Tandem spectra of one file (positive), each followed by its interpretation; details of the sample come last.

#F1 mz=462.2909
89.059 224 C4H9O2+
101.059 64 C5H9O2+
133.085 277 C6H13O3+
149.059 40 C9H9O2+
177.111 73 C8H17O4+
189.113 45
195.122 57 C8H19O5+
247.132 63 C15H19O3+
265.144 182
266.152 40
405.209 57
445.264 999 C19H41O11+ (NH3 lost)
446.268 219
462.292 151 precursor
Interpretation: Likely formula C19H40O11 ([M+NH4]+, ion C19H44NO11+). Class: Glycerolipids. Estimated probability 0.93. RT = 2.3 min.
Ranked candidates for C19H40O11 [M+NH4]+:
  6% OCCOCCOCCOCCOCCOCC(O)COCCOCCOCCO (in silico)
  4% OCCOCCOCCOCCOCC(O)COCCOCCOCCOCCO (in silico)
  90% something else

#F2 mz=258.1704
86.059 190 C4H8NO+
87.044 28
95.085 96 C7H11+
99.043 28
104.070 258 C4H10NO2+
109.101 70 C8H13+
119.085 33
137.096 52 C9H13O+
155.107 999 C9H15O2+
156.111 76
222.149 70 C13H20NO2+ (2 H2O lost)
240.159 270 C13H22NO3+ (H2O lost)
241.163 62
258.170 538 precursor
Interpretation: Likely formula C13H23NO4 ([M+H]+, ion C13H24NO4+). Estimated probability 0.88. RT = 3.3 min

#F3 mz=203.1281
81.069 30 C6H9+
83.087 68
97.100 254 C7H13+
107.086 44 C8H11+ (C2H8O4 lost)
125.096 559 C8H13O+ (C2H6O3 lost)
126.099 25
135.078 108
153.091 134 C9H13O2+ (CH6O2 lost)
154.093 23
157.122 160 C9H17O2+ (CH2O2 lost)
171.102 43
185.117 133 C10H17O3+ (H2O lost)
189.112 97 C9H17O4+ (CH2 lost)
203.128 999 precursor
Interpretation: Likely formula C10H18O4 ([M+H]+, ion C10H19O4+). Estimated probability 0.96. RT = 3.7 min.
Ranked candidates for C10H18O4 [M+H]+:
  48% COC(=O)CCCCCCCC(=O)O
  19% Sebacic acid, O=C(O)CCCCCCCCC(=O)O
  33% something else

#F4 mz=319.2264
109.100 209 C8H13+
121.102 127 C9H13+
123.117 137 C9H15+
133.102 191
147.118 263
171.138 999 C10H19O2+
194.127 144
255.212 250
273.221 673 C19H29O+ (CH2O2 lost)
274.228 166 C19H30O+•
301.216 470 C20H29O2+ (H2O lost)
303.224 168
317.214 527
319.228 751 precursor
Interpretation: Ion formula C20H31O3+; adduct and structure open. Estimated probability 1.00. RT = 4.6 min

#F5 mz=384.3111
106.085 484 C4H12NO2+
148.055 67
165.064 92
263.076 69
267.097 80
276.199 71
289.689 82
353.209 69
365.285 67
366.300 855 C22H40NO3+ (H2O lost)
367.300 77
368.285 82
382.154 71
384.309 999 precursor
Interpretation: Ion formula C22H42NO4+; adduct and structure open. Estimated probability 0.98. RT = 5.3 min

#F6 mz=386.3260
81.070 94 C6H9+
88.075 184 C4H10NO+
106.086 999 C4H12NO2+
155.144 127
175.126 107
241.992 75
244.188 131
312.235 83
325.276 123
355.184 83
368.314 824
369.322 270
371.320 83
386.326 515 precursor
Interpretation: Ion formula C22H44NO4+; adduct and structure open. Estimated probability 0.98. RT = 5.7 min

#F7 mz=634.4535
89.059 148 C4H9O2+
121.066 86
133.086 183 C6H13O3+
177.112 49 C8H17O4+
199.094 70
247.207 169
291.231 137 C19H31O2+
553.301 186
573.399 71 C31H57O9+ (C2H7NO lost)
617.425 264 C33H61O10+ (NH3 lost)
618.428 109
631.434 155
632.437 48
634.451 999 precursor
Interpretation: Nonoxynol-9, CCCCCCCCCc1ccc(OCCOCCOCCOCCOCCOCCOCCOCCOCCO)cc1 or a close isomer (C33H60O10, [M+NH4]+). Estimated probability 0.91. RT = 6.2 min.
Ranked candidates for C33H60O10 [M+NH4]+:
  41% Nonoxynol-9, CCCCCCCCCc1ccc(OCCOCCOCCOCCOCCOCCOCCOCCOCCO)cc1
  8% CCCCCCC(C)(C)c1ccc(OCCOCCOCCOCCOCCOCCOCCOCCOCCO)cc1
  4% CCC(C)CC(C)(CC)c1ccc(OCCOCCOCCOCCOCCOCCOCCOCCOCCO)cc1
  47% something else

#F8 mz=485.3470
89.059 281
121.064 133 C8H9O+
133.086 421
165.092 58 C10H13O2+
166.091 69
177.111 118
209.115 120
247.208 98
291.234 122
292.235 58
359.207 500 C18H31O7+
360.213 88
483.305 53
485.346 999 precursor
Interpretation: Likely formula C27H48O7 ([M+H]+, ion C27H49O7+). Estimated probability 0.92. RT = 6.3 min.
Ranked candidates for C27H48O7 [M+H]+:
  26% CCCCCCC(C)(C)c1ccc(OCCOCCOCCOCCOCCOCCO)cc1
  5% CCCCCCCCCc1ccc(OCCOCCOCCOCCOCCOCCO)cc1
  69% something else

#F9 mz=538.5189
80.021 125
133.104 105
203.049 108
252.273 125
261.241 102 C15H33O3+
264.270 999
265.270 247
282.280 156 C18H36NO+
472.009 119
499.017 108
502.509 105
520.507 687 C34H66NO2+ (H2O lost)
521.503 227
535.389 122
Interpretation: Cer 18:1;O2/16:0, C34H67NO3, [M+H]+; ceramide by its class-specific fragments. RT = 9.7 min
